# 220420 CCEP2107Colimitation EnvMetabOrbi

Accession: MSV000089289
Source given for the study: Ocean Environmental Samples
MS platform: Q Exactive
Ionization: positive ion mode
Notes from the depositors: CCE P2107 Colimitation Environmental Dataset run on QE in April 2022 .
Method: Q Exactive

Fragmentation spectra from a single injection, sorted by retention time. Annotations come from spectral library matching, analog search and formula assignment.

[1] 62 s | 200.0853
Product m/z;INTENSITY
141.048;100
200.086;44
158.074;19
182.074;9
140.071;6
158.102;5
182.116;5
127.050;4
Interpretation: Likely formula C8H13N3OS ([M+H]+, ion C8H14N3OS+). Confidence 0.97.
Peaks:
141.048 = C6H9N2S+ (C2H5NO lost)
158.074 = C6H12N3S+ (C2H2O lost)
182.074 = C8H12N3S+ (H2O lost)
200.086 = C8H14N3OS+ precursor
Structure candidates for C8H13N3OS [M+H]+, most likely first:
N-[2-(2-methylsulfanyl-1H-imidazol-5-yl)ethyl]acetamide, CSc1ncc(CCNC(C)=O)[nH]1 (10%)
other (90%)

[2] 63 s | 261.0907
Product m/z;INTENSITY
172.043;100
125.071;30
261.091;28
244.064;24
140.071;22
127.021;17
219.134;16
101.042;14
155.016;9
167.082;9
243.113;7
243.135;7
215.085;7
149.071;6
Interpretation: Likely formula C10H16N2O4S ([M+H]+, ion C10H17N2O4S+). Likely class: Carboxylic acids and derivatives. Confidence 0.84.
Peaks:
101.042 = C5H9S+
125.071 = C6H9N2O+
127.021 = C6H7OS+
140.071 = C7H10NO2+
149.071 = C8H9N2O+
155.016 = C7H7O2S+
167.082 = C8H11N2O2+ (C2H6O2S lost)
172.043 = C7H10NO2S+ (C3H7NO2 lost)
215.085 = C9H15N2O2S+ (CH2O2 lost)
244.064 = C10H14NO4S+ (NH3 lost)
261.091 = C10H17N2O4S+ precursor

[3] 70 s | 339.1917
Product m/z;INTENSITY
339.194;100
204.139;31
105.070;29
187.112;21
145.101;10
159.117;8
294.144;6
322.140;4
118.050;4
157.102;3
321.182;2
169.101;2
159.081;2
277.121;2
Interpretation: Ion formula probably C17H27N2O5+. This ion alone may not settle the call. Confidence 0.58.
Peaks:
105.070 = C8H9+
118.050 = C4H8NO3+
157.102 = C12H13+
159.081 = C11H11O+
159.117 = C12H15+
169.101 = C13H13+
187.112 = C13H15O+
204.139 = C13H18NO+
321.182 = C17H25N2O4+ (H2O lost)
339.194 = C17H27N2O5+ precursor

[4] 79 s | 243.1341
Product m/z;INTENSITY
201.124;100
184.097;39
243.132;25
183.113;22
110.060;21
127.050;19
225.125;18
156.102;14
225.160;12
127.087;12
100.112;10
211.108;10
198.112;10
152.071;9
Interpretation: The ion is C11H19N2O4+. Confidence 0.99.
Peaks:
100.112 = C6H14N+
110.060 = C6H8NO+
127.050 = C5H7N2O2+
127.087 = C6H11N2O+
152.071 = C8H10NO2+ (C3H9NO2 lost)
156.102 = C8H14NO2+ (C3H5NO2 lost)
183.113 = C9H15N2O2+ (C2H4O2 lost)
184.097 = C9H14NO3+ (C2H5NO lost)
201.124 = C9H17N2O3+ (C2H2O lost)
211.108 = C10H15N2O3+ (CH4O lost)
243.132 = C11H19N2O4+ precursor

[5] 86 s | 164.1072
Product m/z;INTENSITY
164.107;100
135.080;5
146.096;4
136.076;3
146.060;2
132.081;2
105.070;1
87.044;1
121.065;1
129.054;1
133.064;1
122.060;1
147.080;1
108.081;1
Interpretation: The ion is C10H14NO+. Confidence 0.99.
Peaks:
105.070 = C8H9+ (C2H5NO lost)
108.081 = C7H10N+ (C3H4O lost)
121.065 = C8H9O+ (C2H5N lost)
122.060 = C7H8NO+ (C3H6 lost)
132.081 = C9H10N+ (CH4O lost)
133.064 = C9H9O+ (CH5N lost)
135.080 = C9H11O+ (CH3N lost)
136.076 = C8H10NO+ (C2H4 lost)
146.096 = C10H12N+ (H2O lost)
147.080 = C10H11O+ (NH3 lost)
164.107 = C10H14NO+ precursor

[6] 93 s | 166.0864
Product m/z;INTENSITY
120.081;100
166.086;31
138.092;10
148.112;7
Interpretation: The ion is C9H12NO2+. Confidence 1.00.
Peaks:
120.081 = C8H10N+ (CH2O2 lost)
138.092 = C8H12NO+ (CO lost)
166.086 = C9H12NO2+ precursor

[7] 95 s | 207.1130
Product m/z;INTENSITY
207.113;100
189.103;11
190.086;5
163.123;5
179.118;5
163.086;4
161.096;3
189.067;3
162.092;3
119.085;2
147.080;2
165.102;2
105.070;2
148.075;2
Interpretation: The ion is C11H15N2O2+. Confidence 0.93.
Peaks:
105.070 = C8H9+
119.085 = C9H11+ (C2H4N2O2 lost)
147.080 = C10H11O+ (CH4N2O lost)
148.075 = C9H10NO+ (C2H5NO lost)
162.092 = C10H12NO+ (CH3NO lost)
163.086 = C9H11N2O+ (C2H4O lost)
163.123 = C10H15N2+ (CO2 lost)
165.102 = C9H13N2O+ (C2H2O lost)
179.118 = C10H15N2O+ (CO lost)
189.103 = C11H13N2O+ (H2O lost)
190.086 = C11H12NO2+ (NH3 lost)
207.113 = C11H15N2O2+ precursor

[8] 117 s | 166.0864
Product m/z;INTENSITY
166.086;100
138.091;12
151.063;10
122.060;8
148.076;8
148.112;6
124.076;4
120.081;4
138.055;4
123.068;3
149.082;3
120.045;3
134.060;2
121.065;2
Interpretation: The ion is C9H12NO2+. Confidence 1.00.
Peaks:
120.045 = C7H6NO+ (C2H6O lost)
120.081 = C8H10N+ (CH2O2 lost)
121.065 = C8H9O+ (CH3NO lost)
122.060 = C7H8NO+ (C2H4O lost)
123.068 = C7H9NO+•
124.076 = C7H10NO+ (C2H2O lost)
134.060 = C8H8NO+ (CH4O lost)
138.055 = C7H8NO2+ (C2H4 lost)
138.091 = C8H12NO+ (CO lost)
148.076 = C9H10NO+ (H2O lost)
151.063 = C8H9NO2+•
166.086 = C9H12NO2+ precursor

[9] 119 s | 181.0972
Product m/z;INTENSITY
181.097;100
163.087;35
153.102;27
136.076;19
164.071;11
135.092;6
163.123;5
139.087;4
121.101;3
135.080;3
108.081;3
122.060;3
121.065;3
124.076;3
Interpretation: The ion is C9H13N2O2+. Confidence 1.00.
Peaks:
108.081 = C7H10N+ (C2H3NO2 lost)
121.065 = C8H9O+ (CH4N2O lost)
122.060 = C7H8NO+ (C2H5NO lost)
124.076 = C7H10NO+ (C2H3NO lost)
135.092 = C8H11N2+ (CH2O2 lost)
136.076 = C8H10NO+ (CH3NO lost)
139.087 = C7H11N2O+ (C2H2O lost)
153.102 = C8H13N2O+ (CO lost)
163.087 = C9H11N2O+ (H2O lost)
164.071 = C9H10NO2+ (NH3 lost)
181.097 = C9H13N2O2+ precursor

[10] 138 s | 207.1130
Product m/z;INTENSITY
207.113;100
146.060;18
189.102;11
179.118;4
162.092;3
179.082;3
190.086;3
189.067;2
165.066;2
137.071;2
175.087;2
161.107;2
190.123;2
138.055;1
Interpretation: The ion is C11H15N2O2+. Confidence 1.00.
Peaks:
137.071 = C7H9N2O+ (C4H6O lost)
138.055 = C7H8NO2+ (C4H7N lost)
146.060 = C9H8NO+ (C2H7NO lost)
161.107 = C10H13N2+ (CH2O2 lost)
162.092 = C10H12NO+ (CH3NO lost)
165.066 = C8H9N2O2+ (C3H6 lost)
175.087 = C10H11N2O+ (CH4O lost)
179.082 = C9H11N2O2+ (C2H4 lost)
179.118 = C10H15N2O+ (CO lost)
189.102 = C11H13N2O+ (H2O lost)
190.086 = C11H12NO2+ (NH3 lost)
207.113 = C11H15N2O2+ precursor

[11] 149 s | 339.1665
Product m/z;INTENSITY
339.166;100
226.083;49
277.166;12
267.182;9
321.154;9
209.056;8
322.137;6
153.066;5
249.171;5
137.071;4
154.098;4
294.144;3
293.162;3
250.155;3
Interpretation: Ion formula probably C15H23N4O5+. Confidence 0.81.
Peaks:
137.071 = C7H9N2O+
153.066 = C7H9N2O2+
154.098 = C7H12N3O+
209.056 = C9H9N2O4+
226.083 = C9H12N3O4+
249.171 = C13H21N4O+ (C2H2O4 lost)
250.155 = C13H20N3O2+ (C2H3NO3 lost)
267.182 = C13H23N4O2+ (C2O3 lost)
277.166 = C14H21N4O2+ (CH2O3 lost)
293.162 = C14H21N4O3+ (CH2O2 lost)
294.144 = C14H20N3O4+ (CH3NO lost)
339.166 = C15H23N4O5+ precursor

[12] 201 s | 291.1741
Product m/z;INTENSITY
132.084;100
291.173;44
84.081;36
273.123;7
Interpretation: Likely formula C13H26N2O3S ([M+H]+, ion C13H27N2O3S+). Confidence 0.99.
Peaks:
84.081 = C5H10N+
132.084 = C6H14NS+
291.173 = C13H27N2O3S+ precursor

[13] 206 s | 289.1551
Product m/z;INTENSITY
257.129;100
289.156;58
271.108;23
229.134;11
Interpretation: The ion is C16H21N2O3+. Confidence 1.00.
Peaks:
229.134 = C14H17N2O+ (C2H4O2 lost)
257.129 = C15H17N2O2+ (CH4O lost)
289.156 = C16H21N2O3+ precursor

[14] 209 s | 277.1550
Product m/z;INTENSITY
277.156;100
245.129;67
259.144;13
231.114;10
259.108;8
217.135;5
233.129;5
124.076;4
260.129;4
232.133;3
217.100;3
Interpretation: Ion formula probably C15H21N2O3+. Confidence 0.74.
Peaks:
124.076 = C7H10NO+
217.135 = C13H17N2O+ (C2H4O2 lost)
232.133 = C14H18NO2+ (CH3NO lost)
233.129 = C13H17N2O2+ (C2H4O lost)
245.129 = C14H17N2O2+ (CH4O lost)
259.144 = C15H19N2O2+ (H2O lost)
260.129 = C15H18NO3+ (NH3 lost)
277.156 = C15H21N2O3+ precursor

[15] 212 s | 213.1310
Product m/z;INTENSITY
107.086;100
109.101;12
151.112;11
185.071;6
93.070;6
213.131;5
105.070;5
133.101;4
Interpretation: The ion is C12H21OS+. Confidence 0.99.
Peaks:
93.070 = C7H9+
105.070 = C8H9+
107.086 = C8H11+
109.101 = C8H13+
151.112 = C10H15O+ (C2H6S lost)
213.131 = C12H21OS+ precursor

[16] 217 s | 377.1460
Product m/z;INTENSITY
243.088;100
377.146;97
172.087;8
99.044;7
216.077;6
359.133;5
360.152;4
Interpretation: Level 3: C17H20N4O6 | [M+H]+ | Riboflavin or isomer | Cc1cc2nc3c(O)nc(=O)nc-3n(CC(O)C(O)C(O)CO)c2cc1C.
Peaks:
99.044 = C5H7O2+
172.087 = C10H10N3+
216.077 = C11H10N3O2+
243.088 = C12H11N4O2+
377.146 = C17H21N4O6+ precursor

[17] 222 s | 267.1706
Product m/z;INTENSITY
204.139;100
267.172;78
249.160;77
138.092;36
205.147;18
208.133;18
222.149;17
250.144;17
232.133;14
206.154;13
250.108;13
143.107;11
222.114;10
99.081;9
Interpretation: The ion is C14H23N2O3+. Confidence 1.00.
Peaks:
99.081 = C6H11O+
138.092 = C8H12NO+
143.107 = C8H15O2+
204.139 = C13H18NO+ (CH5NO2 lost)
205.147 = C13H19NO+•
206.154 = C13H20NO+ (CH3NO2 lost)
208.133 = C12H18NO2+ (C2H5NO lost)
222.114 = C12H16NO3+ (C2H7N lost)
222.149 = C13H20NO2+ (CH3NO lost)
232.133 = C14H18NO2+ (H2O + NH3 lost)
249.160 = C14H21N2O2+ (H2O lost)
250.144 = C14H20NO3+ (NH3 lost)
267.172 = C14H23N2O3+ precursor

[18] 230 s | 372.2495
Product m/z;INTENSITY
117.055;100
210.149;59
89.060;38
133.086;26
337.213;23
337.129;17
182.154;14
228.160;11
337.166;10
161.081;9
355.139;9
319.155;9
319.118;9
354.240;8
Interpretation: The ion is C18H34N3O5+. Confidence 0.95.
Peaks:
117.055 = C5H9O3+
161.081 = C7H13O4+
182.154 = C11H20NO+
210.149 = C12H20NO2+
228.160 = C12H22NO3+
337.213 = C18H29N2O4+ (H2O + NH3 lost)
354.240 = C18H32N3O4+ (H2O lost)

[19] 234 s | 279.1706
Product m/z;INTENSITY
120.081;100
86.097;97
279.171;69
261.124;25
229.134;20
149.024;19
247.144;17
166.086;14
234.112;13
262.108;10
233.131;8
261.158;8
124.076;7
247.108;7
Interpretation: Likely formula C15H22N2O3 ([M+H]+, ion C15H23N2O3+). Likely class: Carboxylic acids and derivatives. Confidence 0.97.
Peaks:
86.097 = C5H12N+
120.081 = C8H10N+
124.076 = C7H10NO+
149.024 = C8H5O3+
166.086 = C9H12NO2+
229.134 = C14H17N2O+ (CH6O2 lost)
234.112 = C13H16NO3+ (C2H7N lost)
247.144 = C14H19N2O2+ (CH4O lost)
279.171 = C15H23N2O3+ precursor
Structure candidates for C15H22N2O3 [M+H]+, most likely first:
H-Leu-Phe-OH, CC(C)CC(N)C(=O)NC(Cc1ccccc1)C(=O)O (15%)
H-Ile-Phe, CCC(C)C(N)C(=O)NC(Cc1ccccc1)C(=O)O (4%)
other (81%)

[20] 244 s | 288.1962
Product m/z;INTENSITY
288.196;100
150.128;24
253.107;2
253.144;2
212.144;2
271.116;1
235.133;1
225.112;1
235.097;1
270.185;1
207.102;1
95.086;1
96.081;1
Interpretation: The ion is C18H26NO2+. Confidence 0.98.
Peaks:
95.086 = C7H11+
96.081 = C6H10N+
150.128 = C10H16N+
212.144 = C15H18N+ (C3H8O2 lost)
270.185 = C18H24NO+ (H2O lost)
288.196 = C18H26NO2+ precursor

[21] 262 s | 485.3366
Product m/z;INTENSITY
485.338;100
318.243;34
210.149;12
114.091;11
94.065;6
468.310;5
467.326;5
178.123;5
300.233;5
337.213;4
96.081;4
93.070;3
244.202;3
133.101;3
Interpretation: The ion is C29H45N2O4+. Confidence 0.99.
Peaks:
93.070 = C7H9+
94.065 = C6H8N+
96.081 = C6H10N+
114.091 = C6H12NO+
178.123 = C11H16NO+
210.149 = C12H20NO2+
300.233 = C20H30NO+
318.243 = C20H32NO2+
337.213 = C18H29N2O4+
467.326 = C29H43N2O3+ (H2O lost)
468.310 = C29H42NO4+ (NH3 lost)
485.338 = C29H45N2O4+ precursor

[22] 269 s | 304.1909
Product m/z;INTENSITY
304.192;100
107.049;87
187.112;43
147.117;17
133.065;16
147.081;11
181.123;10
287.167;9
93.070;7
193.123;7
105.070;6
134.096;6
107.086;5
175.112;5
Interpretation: The ion is C18H26NO3+. Confidence 0.99.
Peaks:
93.070 = C7H9+
105.070 = C8H9+
107.049 = C7H7O+
107.086 = C8H11+
133.065 = C9H9O+
134.096 = C9H12N+
147.081 = C10H11O+
147.117 = C11H15+
175.112 = C12H15O+
181.123 = C11H17O2+
187.112 = C13H15O+
193.123 = C12H17O2+
304.192 = C18H26NO3+ precursor

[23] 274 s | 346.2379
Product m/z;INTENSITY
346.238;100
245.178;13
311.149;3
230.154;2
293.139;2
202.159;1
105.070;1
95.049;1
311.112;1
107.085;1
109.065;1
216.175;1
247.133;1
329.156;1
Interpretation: Ion formula probably C21H32NO3+. Confidence 0.72.
Peaks:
95.049 = C6H7O+
105.070 = C8H9+
107.085 = C8H11+
109.065 = C7H9O+
202.159 = C14H20N+
216.175 = C15H22N+
230.154 = C15H20NO+
245.178 = C16H23NO+•
247.133 = C15H19O3+ (C6H13N lost)
346.238 = C21H32NO3+ precursor

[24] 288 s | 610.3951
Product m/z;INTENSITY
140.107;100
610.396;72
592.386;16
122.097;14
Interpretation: Ion formula probably C33H56NO9+. Confidence 0.58.
Peaks:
122.097 = C8H12N+
140.107 = C8H14NO+
592.386 = C33H54NO8+ (H2O lost)
610.396 = C33H56NO9+ precursor

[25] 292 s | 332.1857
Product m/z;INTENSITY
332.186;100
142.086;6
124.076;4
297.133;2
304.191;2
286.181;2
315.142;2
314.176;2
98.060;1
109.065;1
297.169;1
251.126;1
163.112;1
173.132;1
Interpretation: The ion is C19H26NO4+. Confidence 0.99.
Peaks:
98.060 = C5H8NO+
109.065 = C7H9O+
124.076 = C7H10NO+
142.086 = C7H12NO2+
163.112 = C11H15O+
173.132 = C13H17+
286.181 = C18H24NO2+ (CH2O2 lost)
304.191 = C18H26NO3+ (CO lost)
314.176 = C19H24NO3+ (H2O lost)
332.186 = C19H26NO4+ precursor

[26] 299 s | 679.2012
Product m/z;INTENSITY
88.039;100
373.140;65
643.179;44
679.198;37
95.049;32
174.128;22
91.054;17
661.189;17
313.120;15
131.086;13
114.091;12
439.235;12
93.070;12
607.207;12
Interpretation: Formula C28H30F3N8O7P ([M+H]+), rings plus double bonds: 17. No structure assigned.
Peaks:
88.039 = C3H6NO2+
91.054 = C7H7+
93.070 = C7H9+
95.049 = C6H7O+
114.091 = C6H12NO+
174.128 = C12H16N+
643.179 = C28H27F3N8O5P+ (2 H2O lost)
661.189 = C28H29F3N8O6P+ (H2O lost)
679.198 = C28H31F3N8O7P+ precursor

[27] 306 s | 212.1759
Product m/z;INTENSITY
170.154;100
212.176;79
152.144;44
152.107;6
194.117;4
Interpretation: Likely formula C11H21N3O ([M+H]+, ion C11H22N3O+). Confidence 0.82.
Peaks:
152.107 = C9H14NO+ (C2H8N2 lost)
152.144 = C10H18N+ (CH4N2O lost)
170.154 = C10H20NO+ (CH2N2 lost)
212.176 = C11H22N3O+ precursor

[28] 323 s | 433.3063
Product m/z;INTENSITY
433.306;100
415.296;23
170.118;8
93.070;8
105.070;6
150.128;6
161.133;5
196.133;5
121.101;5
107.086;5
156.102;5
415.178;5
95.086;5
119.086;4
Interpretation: The ion is C25H41N2O4+. Confidence 0.99.
Peaks:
93.070 = C7H9+
95.086 = C7H11+
105.070 = C8H9+
107.086 = C8H11+
119.086 = C9H11+
150.128 = C10H16N+
156.102 = C8H14NO2+
161.133 = C12H17+
170.118 = C9H16NO2+
196.133 = C11H18NO2+
415.296 = C25H39N2O3+ (H2O lost)
433.306 = C25H41N2O4+ precursor

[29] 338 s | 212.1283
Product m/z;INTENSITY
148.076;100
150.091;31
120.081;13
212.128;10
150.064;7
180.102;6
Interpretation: Likely formula C11H17NO3 ([M+H]+, ion C11H18NO3+). Confidence 0.97.
Peaks:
120.081 = C8H10N+ (C3H8O3 lost)
148.076 = C9H10NO+ (C2H8O2 lost)
150.091 = C9H12NO+ (C2H6O2 lost)
180.102 = C10H14NO2+ (CH4O lost)
212.128 = C11H18NO3+ precursor

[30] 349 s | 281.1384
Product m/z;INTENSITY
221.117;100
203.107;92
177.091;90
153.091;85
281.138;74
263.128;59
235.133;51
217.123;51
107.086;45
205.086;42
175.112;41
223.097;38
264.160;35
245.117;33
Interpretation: Likely formula C15H20O5 ([M+H]+, ion C15H21O5+). Confidence 0.86.
Peaks:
107.086 = C8H11+
153.091 = C9H13O2+
175.112 = C12H15O+
177.091 = C11H13O2+
203.107 = C13H15O2+ (C2H6O3 lost)
205.086 = C12H13O3+ (C3H8O2 lost)
217.123 = C14H17O2+ (CH2O2 + H2O lost)
221.117 = C13H17O3+ (C2H4O2 lost)
223.097 = C12H15O4+ (C3H6O lost)
235.133 = C14H19O3+ (CH2O2 lost)
245.117 = C15H17O3+ (2 H2O lost)
263.128 = C15H19O4+ (H2O lost)
281.138 = C15H21O5+ precursor

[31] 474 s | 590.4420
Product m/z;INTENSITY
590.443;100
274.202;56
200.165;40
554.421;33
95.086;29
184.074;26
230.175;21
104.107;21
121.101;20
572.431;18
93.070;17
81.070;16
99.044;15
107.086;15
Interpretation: Precursor ion composition C35H60NO6+; no structure assigned.
Peaks:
81.070 = C6H9+
93.070 = C7H9+
95.086 = C7H11+
99.044 = C5H7O2+
104.107 = C5H14NO+
107.086 = C8H11+
184.074 = C9H12O4+•
200.165 = C11H22NO2+
230.175 = C12H24NO3+
274.202 = C14H28NO4+
554.421 = C35H56NO4+ (2 H2O lost)
572.431 = C35H58NO5+ (H2O lost)
590.443 = C35H60NO6+ precursor

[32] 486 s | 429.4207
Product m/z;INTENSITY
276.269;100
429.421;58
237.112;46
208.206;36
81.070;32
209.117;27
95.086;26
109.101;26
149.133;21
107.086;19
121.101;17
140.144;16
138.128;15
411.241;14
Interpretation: Likely formula C29H52N2 ([M+H]+, ion C29H53N2+). Confidence 0.93.
Peaks:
81.070 = C6H9+
95.086 = C7H11+
107.086 = C8H11+
109.101 = C8H13+
138.128 = C9H16N+
140.144 = C9H18N+
149.133 = C11H17+
208.206 = C14H26N+
276.269 = C19H34N+
429.421 = C29H53N2+ precursor
Structure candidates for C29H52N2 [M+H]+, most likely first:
CC(C)=CCNCCCCN(CC=C(C)C)CC1C(C)=CCC2C(C)(C)CCCC12C (19%)
CC(C)=CCCC(C)=CCCC(C)=CCNCCCCNCC=C(C)CCC=C(C)C (in silico) (10%)
other (71%)

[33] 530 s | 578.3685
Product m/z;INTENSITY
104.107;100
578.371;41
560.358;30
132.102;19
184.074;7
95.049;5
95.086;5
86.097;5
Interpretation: Ion formula probably C32H52NO8+. Confidence 0.52.
Peaks:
86.097 = C5H12N+
95.049 = C6H7O+
95.086 = C7H11+
104.107 = C5H14NO+
132.102 = C6H14NO2+
560.358 = C32H50NO7+ (H2O lost)
578.371 = C32H52NO8+ precursor
